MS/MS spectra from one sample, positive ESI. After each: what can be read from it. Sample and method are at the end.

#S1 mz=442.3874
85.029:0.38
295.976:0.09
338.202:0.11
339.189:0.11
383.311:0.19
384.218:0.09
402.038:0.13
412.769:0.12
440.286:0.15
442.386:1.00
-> Level 3: CAR 19:0 | C26H51NO4 | [M+H]+. RT 597 s.
Peak assignments: 85.029 C4H5O2+ | 383.311 C23H43O4+ (loss of C3H9N) | 442.386 precursor

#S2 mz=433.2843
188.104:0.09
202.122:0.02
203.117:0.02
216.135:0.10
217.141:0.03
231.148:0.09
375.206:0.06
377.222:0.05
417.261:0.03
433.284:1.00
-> C28H37N2O2+; most likely C28H36N2O2 as [M+H]+. No structure assigned. Class: Quinolines and derivatives. Estimated probability 0.93. RT 683 s.
Peak assignments: 188.104 C12H14NO+ | 202.122 C13H16NO+ | 203.117 C12H15N2O+ | 216.135 C14H18NO+ | 231.148 C14H19N2O+ | 375.206 C24H27N2O2+ (loss of C4H10) | 377.222 C24H29N2O2+ (loss of C4H8) | 433.284 precursor
Ranked candidates for C28H36N2O2 [M+H]+: 61% CCOc1ccc2c(c1)C(C)=CC(C)(C)N2c1cc(OCC)cc2c1NC(C)(C)C=C2C | 39% none of these

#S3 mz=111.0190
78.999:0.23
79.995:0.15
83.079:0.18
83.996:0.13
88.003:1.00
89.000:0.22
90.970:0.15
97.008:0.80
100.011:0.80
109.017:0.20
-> No confident match or formula. RT 693 s.

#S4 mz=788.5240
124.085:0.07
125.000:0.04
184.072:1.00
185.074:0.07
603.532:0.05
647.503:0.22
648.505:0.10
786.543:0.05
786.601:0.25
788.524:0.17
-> Composition C45H75NO8P+; not identified further. Class: Glycerophospholipids. Estimated probability 0.92. RT 751 s.
Peak assignments: 125.000 C2H6O4P+ | 184.072 C5H15NO4P+ | 603.532 C39H71O4+ (loss of C6H4NO4P) | 647.503 C43H67O4+ (loss of C2H8NO4P) | 788.524 precursor

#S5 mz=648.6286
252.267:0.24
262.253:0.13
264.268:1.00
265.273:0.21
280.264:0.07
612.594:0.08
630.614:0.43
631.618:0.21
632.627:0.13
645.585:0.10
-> C42H82NO3+; most likely C42H81NO3 as [M+H]+. No structure assigned. Class: Sphingolipids. Estimated probability 0.95. RT 766 s.
Peak assignments: 252.267 C17H34N+ | 262.253 C18H32N+ | 264.268 C18H34N+ | 280.264 C18H34NO+ | 630.614 C42H80NO2+ (loss of H2O)

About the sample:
Source: Mus musculus
Mass spectrometer: maXis
Project: CalTech murine model autism study
Accession: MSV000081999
